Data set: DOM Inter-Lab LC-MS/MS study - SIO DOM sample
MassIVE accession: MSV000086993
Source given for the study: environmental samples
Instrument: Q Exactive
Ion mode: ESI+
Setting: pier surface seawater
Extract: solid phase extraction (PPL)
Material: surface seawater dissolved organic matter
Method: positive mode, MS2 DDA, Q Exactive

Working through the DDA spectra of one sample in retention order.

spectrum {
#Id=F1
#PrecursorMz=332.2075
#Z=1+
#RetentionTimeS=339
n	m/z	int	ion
1	279.1592	999	C16H23O4+ loss of 2 H2O + NH3
2	251.1642	512	C15H23O3+ loss of CH7NO3
3	261.1486	428	C16H21O3+ loss of H9NO3
4	248.1315	199
5	85.0649	194	C5H9O+
6	297.1699	138	C16H25O5+ loss of H2O + NH3
7	314.3052	137
8	237.1485	119	C14H21O3+ loss of C2H9NO3
9	219.1380	119	C14H19O2+
10	113.0599	109	C6H9O2+
11	109.1014	92	C8H13+
12	107.0858	89	C8H11+
13	95.0857	80	C7H11+
14	247.1331	74	C15H19O3+ loss of CH11NO3
15	109.0651	70	C7H9O+
16	81.0700	68	C6H9+
17	111.0442	66	C6H7O2+
18	93.0702	65	C7H9+
19	169.0860	65	C9H13O3+
20	233.1540	65	C15H21O2+ loss of CH9NO4
21	106.0866	64
22	169.1041	64
23	202.1256	63
24	97.0651	61	C6H9O+
25	265.1439	61	C15H21O4+ loss of CH9NO2
26	314.1776	58
27	223.1695	56	C14H23O2+
28	88.0759	56
}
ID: Likely formula C16H26O6 ([M+NH4]+, ion C16H30NO6+). Confidence 0.98.

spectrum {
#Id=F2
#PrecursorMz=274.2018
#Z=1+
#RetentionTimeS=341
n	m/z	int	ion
1	175.1480	999	C13H19+ loss of CH9NO4
2	239.1643	578	C14H23O3+ loss of H2O + NH3
3	193.1585	339	C13H21O+ loss of CH7NO3
4	95.0858	241	C7H11+
5	111.0806	207	C7H11O+
6	97.0651	183	C6H9O+
7	221.1537	182	C14H21O2+ loss of 2 H2O + NH3
8	109.1014	169	C8H13+
9	81.0700	149	C6H9+
10	135.1167	139	C10H15+
11	177.1637	138	C13H21+ loss of CH7NO4
12	175.0964	111	C8H15O4+ loss of C6H13N
13	114.0915	109
14	93.0702	97	C7H9+
15	147.1168	78	C11H15+
16	119.0855	76	C9H11+
17	113.0599	73	C6H9O2+
18	239.1292	71
19	83.0856	65	C6H11+
20	121.1013	61
21	203.1429	60	C14H19O+ loss of H9NO3
22	193.1224	57	C12H17O2+ loss of C2H11NO2
23	133.1011	56	C10H13+
24	67.0542	55	C5H7+
25	257.1400	54
26	179.1065	54	C11H15O2+ loss of C3H13NO2
27	185.1324	52	C14H17+ loss of H11NO4
28	173.1174	50	C9H17O3+
}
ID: Likely formula C14H24O4 ([M+NH4]+, ion C14H28NO4+). Confidence 0.98.

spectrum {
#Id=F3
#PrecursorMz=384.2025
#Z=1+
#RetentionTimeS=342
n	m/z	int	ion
1	349.1647	999	C19H25O6+ loss of H2O + NH3
2	367.1752	893	C19H27O7+ loss of NH3
3	321.1698	487	C18H25O5+ loss of CH5NO2
4	303.1593	456	C18H23O4+ loss of CH7NO3
5	331.1541	429	C19H23O5+ loss of 2 H2O + NH3
6	349.2021	330
7	384.2033	325	C19H30NO7+ (precursor)
8	307.1542	278	C17H23O5+ loss of C2H7NO2
9	335.1494	248	C18H23O6+ loss of CH7NO
10	331.1910	243
11	367.1364	238
12	289.1437	224	C17H21O4+ loss of C2H9NO3
13	349.1269	214
14	285.1485	205	C18H21O3+ loss of CH9NO4
15	123.0805	170
16	243.1377	166	C16H19O2+
17	321.1331	162	C17H21O6+ loss of C2H9NO
18	275.1639	153	C17H23O3+
19	313.1436	145	C19H21O4+ loss of H9NO3
20	257.1537	141	C17H21O2+
21	317.1389	139	C18H21O5+ loss of CH9NO2
22	334.1571	138
23	271.1328	137	C17H19O3+
24	109.0650	135	C7H9O+
25	151.0755	127	C9H11O2+
26	261.1492	127	C16H21O3+
27	163.0750	126	C10H11O2+
28	95.0859	125	C7H11+
}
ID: Likely formula C19H26O7 ([M+NH4]+, ion C19H30NO7+). Confidence 0.94.

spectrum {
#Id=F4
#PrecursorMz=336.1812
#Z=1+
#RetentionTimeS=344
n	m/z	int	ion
1	301.1435	999	C18H21O4+ loss of H2O + NH3
2	319.1541	957	C18H23O5+ loss of NH3
3	255.1378	369	C17H19O2+ loss of CH7NO3
4	241.1222	230	C16H17O2+ loss of C2H9NO3
5	259.1328	157	C16H19O3+ loss of C2H7NO2
6	283.1331	152	C18H19O3+ loss of 2 H2O + NH3
7	336.1824	118	C18H26NO5+ (precursor)
8	273.1483	115	C17H21O3+ loss of CH5NO2
9	213.1279	88	C15H17O+
10	259.0966	76	C15H15O4+ loss of C3H11NO
11	199.1115	69	C14H15O+
12	239.1432	60	C17H19O+ loss of CH7NO4
13	257.1535	54	C17H21O2+ loss of CH5NO3
14	318.1732	49
15	227.1436	48	C16H19O+
16	97.0652	46	C6H9O+
17	135.0802	45	C9H11O+
18	101.0601	39
19	147.0803	32
20	123.0805	31
21	113.0599	30
22	211.1117	29
23	99.0441	29
24	195.1166	28
25	115.0753	25
26	95.0858	25
27	318.2081	25
28	237.1277	25
}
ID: Ion formula C18H26NO5+; adduct and structure open. Confidence 1.00.

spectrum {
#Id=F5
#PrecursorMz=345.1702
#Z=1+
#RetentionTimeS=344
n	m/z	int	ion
1	345.1708	999	C20H25O5+ (precursor)
2	327.1603	498	C20H23O4+ loss of H2O
3	287.1279	441	C17H19O4+ loss of C3H6O
4	285.1487	355	C18H21O3+ loss of C2H4O2
5	259.1326	255	C16H19O3+ loss of C4H6O2
6	261.1131	253	C15H17O4+ loss of C5H8O
7	299.1654	239	C19H23O3+ loss of CH2O2
8	219.1014	227	C13H15O3+
9	303.1595	188	C18H23O4+ loss of C2H2O
10	281.1540	163	C19H21O2+ loss of CH2O2 + H2O
11	69.0335	157	C4H5O+
12	97.0650	145	C6H9O+
13	257.1533	138	C17H21O2+ loss of C3H4O3
14	267.1392	135	C18H19O2+ loss of C2H6O3
15	107.0859	129	C8H11+
16	109.0649	127	C7H9O+
17	123.0806	127
18	81.0700	124	C6H9+
19	95.0857	123	C7H11+
20	99.0443	120	C5H7O2+
21	161.0956	120	C11H13O+
22	149.0961	116	C10H13O+
23	121.1012	116
24	243.1375	115	C16H19O2+
25	93.0702	112	C7H9+
26	309.1495	111	C20H21O3+ loss of 2 H2O
27	171.1166	106	C13H15+
28	233.1169	106	C14H17O3+
}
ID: Ion formula C20H25O5+; adduct and structure open. Confidence 1.00.

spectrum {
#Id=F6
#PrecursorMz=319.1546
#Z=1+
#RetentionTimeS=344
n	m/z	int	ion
1	301.1441	999	C18H21O4+ loss of H2O
2	319.1556	799	C18H23O5+ (precursor)
3	255.1378	498	C17H19O2+ loss of CH2O2 + H2O
4	241.1221	399	C16H17O2+ loss of C2H6O3
5	259.1338	310	C16H19O3+ loss of C2H4O2
6	273.1494	292	C17H21O3+ loss of CH2O2
7	213.1273	277	C15H17O+
8	283.1337	249	C18H19O3+ loss of 2 H2O
9	199.1113	194	C14H15O+
10	227.1432	193	C16H19O+ loss of C2H4O4
11	266.1467	187
12	301.1806	163
13	171.1165	126	C13H15+
14	95.0857	124	C7H11+
15	99.0444	123	C5H7O2+
16	135.0803	122	C9H11O+
17	147.0804	120	C10H11O+
18	123.0804	119
19	157.1017	115	C12H13+
20	185.1319	114	C14H17+
21	259.0974	112	C15H15O4+ loss of C3H8O
22	173.0958	107	C12H13O+
23	119.0857	107	C9H11+
24	121.1013	104
25	97.0650	103	C6H9O+
26	107.0856	100	C8H11+
27	257.1540	100	C17H21O2+ loss of CH2O3
28	145.1009	99	C11H13+
}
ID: Ion formula C18H23O5+; adduct and structure open. Confidence 1.00. Co-elutes with F4, which gives this ion as a fragment: possibly formed in the source.

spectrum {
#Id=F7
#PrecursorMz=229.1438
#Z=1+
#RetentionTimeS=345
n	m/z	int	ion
1	229.1433	999	C12H21O4+ (precursor)
2	147.1167	725	C11H15+ loss of CH6O4
3	165.1272	431	C11H17O+ loss of CH2O2 + H2O
4	175.1115	192	C12H15O+ loss of 3 H2O
5	81.0699	179	C6H9+
6	123.1168	169	C9H15+
7	193.1220	164	C12H17O2+ loss of 2 H2O
8	157.1010	117	C12H13+ loss of H8O4
9	105.0701	108	C8H9+
10	119.0855	98	C9H11+
11	121.1012	92
12	211.1323	83
13	91.0543	74	C7H7+
14	133.1010	62	C10H13+ loss of C2H8O4
15	107.0857	56	C8H11+
16	97.0650	52	C6H9O+
17	67.0542	47	C5H7+
18	109.0649	44	C7H9O+
19	179.1063	43
20	113.0598	42	C6H9O2+
21	151.1116	42
22	69.0698	37	C5H9+
23	93.0700	37	C7H9+
24	95.0857	35	C7H11+
25	183.1376	31	C11H19O2+ loss of CH2O2
26	83.0856	30	C6H11+
27	95.0492	28	C6H7O+
28	79.0542	28	C6H7+
}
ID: Lipid FA 12:2;O2 (C12H20O4, [M+H]+), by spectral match. (fatty acid)

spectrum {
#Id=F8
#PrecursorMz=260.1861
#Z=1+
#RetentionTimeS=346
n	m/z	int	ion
1	225.1485	999	C13H21O3+ loss of H2O + NH3
2	197.1533	507	C12H21O2+ loss of CH5NO2
3	109.0650	123	C7H9O+
4	151.1117	109	C10H15O+
5	179.1428	108	C12H19O+ loss of CH7NO3
6	207.1377	102	C13H19O2+ loss of 2 H2O + NH3
7	193.1221	99	C12H17O2+ loss of CH9NO2
8	111.0442	96	C6H7O2+
9	57.0337	81	C3H5O+
10	147.1168	76	C11H15+
11	125.0961	67	C8H13O+
12	161.1324	65	C12H17+ loss of CH9NO4
13	81.0700	65	C6H9+
14	143.0703	61	C7H11O3+
15	133.1011	59	C10H13+
16	161.0809	57	C7H13O4+ loss of C6H13N
17	85.0649	56	C5H9O+
18	107.0857	52	C8H11+
19	129.0546	43	C6H9O3+
20	95.0857	35
21	243.1593	34
22	97.0650	31
23	189.1271	30
24	105.0701	28
25	121.1013	28
26	109.1014	28
27	115.0756	26
28	119.0855	26
}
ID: Ion formula C13H26NO4+; adduct and structure open. Confidence 1.00.

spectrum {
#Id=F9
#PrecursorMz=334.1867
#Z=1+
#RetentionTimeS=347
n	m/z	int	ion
1	97.0651	999	C6H9O+
2	113.0599	505	C6H9O2+
3	101.0600	420	C5H9O2+
4	69.0699	299	C5H9+
5	109.0650	256	C7H9O+
6	115.0755	244	C6H11O2+
7	95.0858	229	C7H11+
8	131.0702	217	C6H11O3+
9	169.0858	211	C9H13O3+
10	99.0443	206	C5H7O2+
11	57.0337	199	C3H5O+
12	111.0806	187	C7H11O+
13	59.0493	172	C3H7O+
14	111.0443	170	C6H7O2+
15	123.0805	166
16	149.0598	164	C9H9O2+
17	55.0545	139	C4H7+
18	81.0700	138	C6H9+
19	85.0649	114	C5H9O+
20	79.0543	112	C6H7+
21	137.0960	110	C9H13O+
22	171.1015	100	C9H15O3+
23	71.0492	97	C4H7O+
24	141.0909	97	C8H13O2+
25	93.0701	95	C7H9+
26	125.0598	91	C7H9O2+
27	73.0648	87	C4H9O+
28	139.0751	87	C8H11O2+
}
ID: Likely formula C15H24O7 ([M+NH4]+, ion C15H28NO7+). Confidence 0.91.

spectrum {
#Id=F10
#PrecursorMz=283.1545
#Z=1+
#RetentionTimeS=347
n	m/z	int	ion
1	139.0751	999	C8H11O2+
2	265.1435	645	C15H21O4+ loss of H2O
3	223.1324	513	C13H19O3+ loss of C2H4O2
4	113.0599	485	C6H9O2+
5	97.0650	448	C6H9O+
6	181.0858	380	C10H13O3+
7	123.0805	332
8	107.0858	311	C8H11+
9	205.1222	284	C13H17O2+ loss of C2H6O3
10	219.1379	265	C14H19O2+ loss of CH2O2 + H2O
11	247.1329	259	C15H19O3+ loss of 2 H2O
12	111.0806	258	C7H11O+
13	109.0650	242	C7H9O+
14	177.1270	240	C12H17O+
15	111.0442	215	C6H7O2+
16	283.1533	214	C15H23O5+ (precursor)
17	121.1011	212
18	237.1475	210	C14H21O3+ loss of CH2O2
19	95.0857	209	C7H11+
20	181.1217	209	C11H17O2+
21	137.0958	202	C9H13O+
22	125.0962	201	C8H13O+
23	119.0856	195	C9H11+
24	225.1117	193	C12H17O4+ loss of C3H6O
25	163.1115	189	C11H15O+
26	159.1168	187	C12H15+
27	247.1691	186
28	81.0699	184	C6H9+
}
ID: Ion formula C15H23O5+; adduct and structure open. Confidence 1.00.

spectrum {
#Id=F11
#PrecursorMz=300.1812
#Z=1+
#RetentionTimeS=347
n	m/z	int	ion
1	283.1537	999	C15H23O5+ loss of NH3
2	265.1435	514	C15H21O4+ loss of H2O + NH3
3	139.0751	406	C8H11O2+
4	223.1330	299	C13H19O3+ loss of C2H7NO2
5	225.1122	160	C12H17O4+ loss of C3H9NO
6	237.1485	153	C14H21O3+ loss of CH5NO2
7	247.1330	142	C15H19O3+ loss of 2 H2O + NH3
8	181.0857	136	C10H13O3+
9	113.0599	133	C6H9O2+
10	219.1382	128	C14H19O2+ loss of CH7NO3
11	177.1273	100	C12H17O+
12	97.0649	99	C6H9O+
13	123.0804	90
14	181.1222	88	C11H17O2+
15	205.1222	85	C13H17O2+ loss of C2H9NO3
16	111.0806	67	C7H11O+
17	125.0961	65	C8H13O+
18	165.0908	64	C10H13O2+
19	107.0858	62	C8H11+
20	207.1019	61	C12H15O3+ loss of C3H11NO2
21	121.1013	60
22	137.0959	57	C9H13O+
23	109.0650	56	C7H9O+
24	179.1065	54	C11H15O2+
25	111.0442	52	C6H7O2+
26	169.0859	51	C9H13O3+
27	153.0911	48	C9H13O2+
28	195.1377	47	C12H19O2+
}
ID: Likely formula C15H22O5 ([M+NH4]+, ion C15H26NO5+). Confidence 0.97.

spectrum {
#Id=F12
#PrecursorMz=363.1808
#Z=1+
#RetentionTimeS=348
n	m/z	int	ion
1	363.1810	999	C20H27O6+ (precursor)
2	345.1695	838	C20H25O5+ loss of H2O
3	299.1642	488	C19H23O3+ loss of CH2O2 + H2O
4	317.1750	418	C19H25O4+ loss of CH2O2
5	327.1594	383	C20H23O4+ loss of 2 H2O
6	303.1593	283	C18H23O4+ loss of C2H4O2
7	285.1488	267	C18H21O3+ loss of C2H6O3
8	281.1536	217	C19H21O2+ loss of CH6O4
9	257.1529	216	C17H21O2+
10	107.0858	210	C8H11+
11	155.1067	195	C9H15O2+
12	95.0858	188	C7H11+
13	97.0651	182	C6H9O+
14	123.0805	181
15	109.0652	178	C7H9O+
16	271.1693	174	C18H23O2+ loss of C2H4O4
17	93.0701	167	C7H9+
18	119.0857	162	C9H11+
19	213.1484	156	C12H21O3+
20	135.0803	155	C9H11O+
21	95.0494	154	C6H7O+
22	99.0443	153	C5H7O2+
23	121.1012	152
24	243.1379	146	C16H19O2+
25	109.1014	145	C8H13+
26	163.1116	144	C11H15O+
27	81.0700	138	C6H9+
28	161.0960	137	C11H13O+
}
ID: Ion formula C20H27O6+; adduct and structure open. Confidence 1.00.

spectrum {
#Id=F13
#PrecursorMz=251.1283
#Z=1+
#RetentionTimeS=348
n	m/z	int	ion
1	251.1278	999	C14H19O4+ (precursor)
2	209.1170	406	C12H17O3+ loss of C2H2O
3	193.0856	313	C11H13O3+ loss of C3H6O
4	125.0233	211	C6H5O3+
5	191.1064	167	C12H15O2+ loss of C2H4O2
6	233.1172	161	C14H17O3+ loss of H2O
7	205.1221	152	C13H17O2+ loss of CH2O2
8	123.0805	130
9	233.1537	130
10	83.0856	129	C6H11+
11	107.0859	107	C8H11+
12	167.0702	97	C9H11O3+ loss of C5H8O
13	149.0960	85	C10H13O+
14	59.0493	82	C3H7O+
15	163.1116	78	C11H15O+ loss of C3H4O3
16	121.1012	73
17	145.1012	72	C11H13+
18	191.1428	69
19	159.1169	69	C12H15+ loss of C2H4O4
20	111.0806	69	C7H11O+
21	173.0959	68	C12H13O+ loss of C2H6O3
22	125.0961	66	C8H13O+
23	95.0494	65	C6H7O+
24	135.0802	64	C9H11O+
25	119.0856	62	C9H11+
26	187.1115	60	C13H15O+ loss of CH2O2 + H2O
27	109.1014	60	C8H13+
28	215.1073	60	C14H15O2+ loss of 2 H2O
}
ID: Ion formula C14H19O4+; adduct and structure open. Confidence 1.00.

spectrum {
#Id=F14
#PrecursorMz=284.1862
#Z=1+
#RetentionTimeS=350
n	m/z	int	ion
1	139.0752	999	C8H11O2+
2	267.1592	380	C15H23O4+ loss of NH3
3	169.0858	245	C9H13O3+
4	249.1487	223	C15H21O3+ loss of H2O + NH3
5	123.0804	176
6	121.1013	109
7	109.0651	102	C7H9O+
8	97.0651	88	C6H9O+
9	113.0599	88	C6H9O2+
10	111.0806	83	C7H11O+
11	284.1878	73	C15H26NO4+ (precursor)
12	267.1237	72
13	99.0443	69	C5H7O2+
14	203.1429	68	C14H19O+ loss of CH7NO3
15	147.1169	65	C11H15+
16	119.0856	62	C9H11+
17	81.0699	60	C6H9+
18	221.1534	60	C14H21O2+ loss of CH5NO2
19	231.1380	59	C15H19O2+ loss of 2 H2O + NH3
20	163.1113	58	C11H15O+
21	185.1323	44	C14H17+ loss of CH9NO4
22	221.1181	44	C13H17O3+ loss of C2H9NO
23	93.0701	43	C7H9+
24	191.1063	39
25	135.0806	38
26	266.1462	38
27	175.1113	37
28	161.1323	37
}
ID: Likely formula C15H22O4 ([M+NH4]+, ion C15H26NO4+). Confidence 0.99.

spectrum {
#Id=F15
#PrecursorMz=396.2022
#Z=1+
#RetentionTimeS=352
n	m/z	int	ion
1	361.1648	999	C20H25O6+ loss of H2O + NH3
2	379.1744	868	C20H27O7+ loss of NH3
3	333.1702	469	C19H25O5+ loss of CH5NO2
4	315.1595	446	C19H23O4+ loss of CH7NO3
5	343.1542	405	C20H23O5+ loss of 2 H2O + NH3
6	361.2023	243
7	319.1548	233	C18H23O5+ loss of C2H7NO2
8	396.2073	232
9	97.0651	202	C6H9O+
10	301.1440	192	C18H21O4+ loss of C2H9NO3
11	297.1488	180	C19H21O3+ loss of CH9NO4
12	73.0648	176	C4H9O+
13	343.1912	173
14	347.1496	165	C19H23O6+ loss of CH7NO
15	123.0803	152
16	269.1538	143	C18H21O2+
17	255.1382	140	C17H19O2+
18	273.1487	140	C17H21O3+
19	107.0858	135	C8H11+
20	325.1439	132	C20H21O4+ loss of H9NO3
21	287.1643	131	C18H23O3+
22	315.1957	129
23	99.0442	129	C5H7O2+
24	379.2132	123
25	95.0857	115	C7H11+
26	361.1266	115
27	109.1014	114	C8H13+
28	109.0649	114	C7H9O+
}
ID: Likely formula C20H26O7 ([M+NH4]+, ion C20H30NO7+). Confidence 0.94.

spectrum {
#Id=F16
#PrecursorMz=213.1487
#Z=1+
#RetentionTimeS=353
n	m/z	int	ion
1	195.1377	999	C12H19O2+ loss of H2O
2	123.0805	725
3	177.1272	624	C12H17O+ loss of 2 H2O
4	135.1167	433	C10H15+ loss of C2H6O3
5	149.1325	371	C11H17+ loss of CH2O2 + H2O
6	137.0959	340	C9H13O+ loss of C3H8O2
7	121.1013	315
8	109.1014	262	C8H13+
9	181.0857	209
10	93.0701	187	C7H9+
11	153.0910	165	C9H13O2+ loss of C3H8O
12	57.0337	159	C3H5O+
13	95.0857	150	C7H11+
14	107.0858	146	C8H11+
15	85.0649	136	C5H9O+
16	111.0807	135	C7H11O+
17	167.1430	131	C11H19O+ loss of CH2O2
18	159.1167	130	C12H15+ loss of 3 H2O
19	135.0803	127	C9H11O+ loss of C3H10O2
20	119.0856	105	C9H11+ loss of C3H10O3
21	139.0751	93	C8H11O2+ loss of C4H10O
22	81.0699	79	C6H9+
23	83.0856	69	C6H11+
24	133.1011	66	C10H13+ loss of C2H8O3
25	153.1277	65	C10H17O+ loss of C2H4O2
26	139.0024	61
27	213.1473	57	C12H21O3+ (precursor)
28	97.0651	56	C6H9O+
}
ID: Ion formula C12H21O3+; adduct and structure open. Confidence 1.00.

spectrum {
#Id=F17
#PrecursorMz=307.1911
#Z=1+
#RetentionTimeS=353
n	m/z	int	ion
1	307.1906	999	C18H27O4+ (precursor)
2	231.1381	404	C15H19O2+ loss of C3H8O2
3	151.0754	352	C9H11O2+
4	249.1485	337	C15H21O3+ loss of C3H6O
5	289.1797	335	C18H25O3+ loss of H2O
6	289.1437	271
7	189.1272	185	C13H17O+
8	261.1488	182	C16H21O3+ loss of C2H6O
9	109.0650	172	C7H9O+
10	109.1015	159	C8H13+
11	243.1379	157	C16H19O2+ loss of C2H8O2
12	165.0908	152	C10H13O2+
13	271.1693	147	C18H23O2+ loss of 2 H2O
14	123.0805	147
15	107.0858	143	C8H11+
16	201.1273	138	C14H17O+
17	141.0545	138	C7H9O3+
18	207.1380	130	C13H19O2+
19	95.0858	130	C7H11+
20	119.0857	126	C9H11+
21	125.0960	125	C8H13O+
22	247.1326	123	C15H19O3+ loss of C3H8O
23	187.1116	123	C13H15O+
24	271.1331	122
25	145.1013	119	C11H13+
26	229.1224	115	C15H17O2+ loss of C3H10O2
27	191.1067	113	C12H15O2+
28	173.1324	111	C13H17+
}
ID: Ion formula C18H27O4+; adduct and structure open. Confidence 1.00.

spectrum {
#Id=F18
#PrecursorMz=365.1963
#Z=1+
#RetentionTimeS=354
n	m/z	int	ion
1	347.1856	999	C20H27O5+ loss of H2O
2	365.1961	913	C20H29O6+ (precursor)
3	329.1744	818	C20H25O4+ loss of 2 H2O
4	273.1122	535
5	311.1639	443	C20H23O3+ loss of 3 H2O
6	149.0596	431	C9H9O2+
7	301.1798	415	C19H25O3+ loss of CH2O2 + H2O
8	203.1065	383	C13H15O2+
9	287.1642	381	C18H23O3+ loss of C2H6O3
10	123.0805	358
11	137.0960	347	C9H13O+
12	109.0651	336	C7H9O+
13	119.0855	334	C9H11+
14	347.1480	329
15	283.1694	323	C19H23O2+ loss of CH6O4
16	175.1116	322	C12H15O+
17	221.1166	320	C13H17O3+
18	227.1072	295
19	245.1169	292	C15H17O3+
20	95.0857	289	C7H11+
21	107.0857	285	C8H11+
22	97.0650	284	C6H9O+
23	163.0755	274	C10H11O2+
24	217.1221	274	C14H17O2+
25	69.0335	268	C4H5O+
26	157.1010	268	C12H13+
27	319.1544	265	C18H23O5+ loss of C2H6O
28	81.0699	261	C6H9+
}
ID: Likely formula C20H28O6 ([M+H]+, ion C20H29O6+). Confidence 0.72.

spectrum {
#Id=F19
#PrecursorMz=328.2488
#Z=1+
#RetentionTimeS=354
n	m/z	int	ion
1	328.2485	999	C18H34NO4+ (precursor)
2	158.1175	837	C8H16NO2+
3	176.1280	408	C8H18NO3+
4	140.1068	363	C8H14NO+
5	141.0908	248
6	123.0805	197
7	95.0858	161
8	98.0967	116
9	311.2218	99
10	81.0700	62
11	99.0807	60
12	98.0603	56
13	311.1487	50
14	293.1381	49
15	112.1123	43	C7H14N+
16	135.1168	43	C10H15+
17	69.0699	40
18	88.0395	34
19	116.1072	34	C6H14NO+
20	265.1434	29
21	310.2394	29	C18H32NO3+ loss of H2O
22	293.1745	27
23	107.0859	27	C8H11+
24	97.0650	27
25	93.0701	24
26	84.0445	24
27	85.0285	22
28	153.1274	22
}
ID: [M+H]+ of C18H33NO4; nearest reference CC(C)CC1NC(=O)CCCCCCCC(C)OC(=O)CC1O, or a close isomer.

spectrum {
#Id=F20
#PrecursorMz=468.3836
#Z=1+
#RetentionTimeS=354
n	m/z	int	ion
1	468.3831	999	C31H50NO2+ (precursor)
2	290.2480	343	C19H32NO+
3	450.3728	172	C31H48NO+ loss of H2O
4	150.1278	36	C10H16N+
5	433.1787	32
6	138.1277	22	C9H16N+
7	451.1908	20
8	107.0858	19	C8H11+
9	81.0700	18	C6H9+
10	95.0858	17	C7H11+
11	178.1587	16	C12H20N+
12	415.2211	16
13	97.0652	16	C6H9O+
14	415.1631	16
15	109.1014	16	C8H13+
16	387.1756	15
17	93.0702	14	C7H9+
18	105.0702	14	C8H9+
19	232.2058	14
20	121.1012	13
21	119.0856	13
22	99.0443	13
23	109.0649	12
24	433.2288	12
25	405.1903	12
26	69.0335	11
27	133.1009	11
28	387.2254	10
}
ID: Ion formula C31H50NO2+; adduct and structure open. Confidence 0.99.

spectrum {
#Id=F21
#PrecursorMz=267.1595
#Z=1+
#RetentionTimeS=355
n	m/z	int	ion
1	169.0859	999	C9H13O3+ loss of C6H10O
2	123.0805	907
3	267.1587	770	C15H23O4+ (precursor)
4	249.1485	749	C15H21O3+ loss of H2O
5	109.0650	682	C7H9O+
6	121.1013	487
7	221.1536	399	C14H21O2+ loss of CH2O2
8	231.1381	387	C15H19O2+ loss of 2 H2O
9	139.0752	349	C8H11O2+
10	111.0443	329	C6H7O2+
11	163.1116	280	C11H15O+
12	203.1430	278	C14H19O+ loss of CH2O2 + H2O
13	185.1322	277	C14H17+ loss of CH6O4
14	119.0856	256	C9H11+
15	135.0803	215	C9H11O+
16	226.1802	206
17	189.1271	205	C13H17O+ loss of C2H6O3
18	113.0599	205	C6H9O2+
19	81.0700	203	C6H9+
20	161.1324	199	C12H17+
21	107.0858	196	C8H11+
22	123.0442	181	C7H7O2+
23	207.1379	177	C13H19O2+ loss of C2H4O2
24	209.1169	173	C12H17O3+ loss of C3H6O
25	109.1014	172	C8H13+
26	97.0650	172	C6H9O+
27	213.1274	168	C15H17O+ loss of 3 H2O
28	133.1011	167	C10H13+
}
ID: Ion formula C15H23O4+; adduct and structure open. Confidence 1.00.

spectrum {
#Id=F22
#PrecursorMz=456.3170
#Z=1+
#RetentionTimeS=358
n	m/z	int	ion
1	131.0703	999	C6H11O3+
2	59.0493	763	C3H7O+
3	103.0757	141	C5H11O2+
4	117.0912	107	C6H13O2+
5	189.1120	57	C9H17O4+
6	421.1788	38
7	439.2877	37
8	175.1328	37
9	115.0756	23
10	247.1540	23
11	57.0337	22
12	403.1668	22
13	85.0650	22
14	375.1778	21
15	393.1900	19
16	157.1224	18
17	439.1952	17
18	109.0650	17
19	123.0804	17
20	117.0547	17
21	97.0652	15
22	421.2270	15
23	403.2122	14
24	107.0859	14
25	93.0701	13
26	95.0860	13
27	99.0443	13
28	109.1015	13
}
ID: Likely formula C21H42O9 ([M+NH4]+, ion C21H46NO9+). Confidence 0.97.
Possible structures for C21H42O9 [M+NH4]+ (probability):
CC(O)COC(C)COC(C)COC(C)COC(C)COC(C)COC(C)C(=O)O (in silico) (0.15)
CC(O)COC(C)COC(C)COC(C)COC(C)COC(C)COCCC(=O)O (0.05)
none of these (0.80)
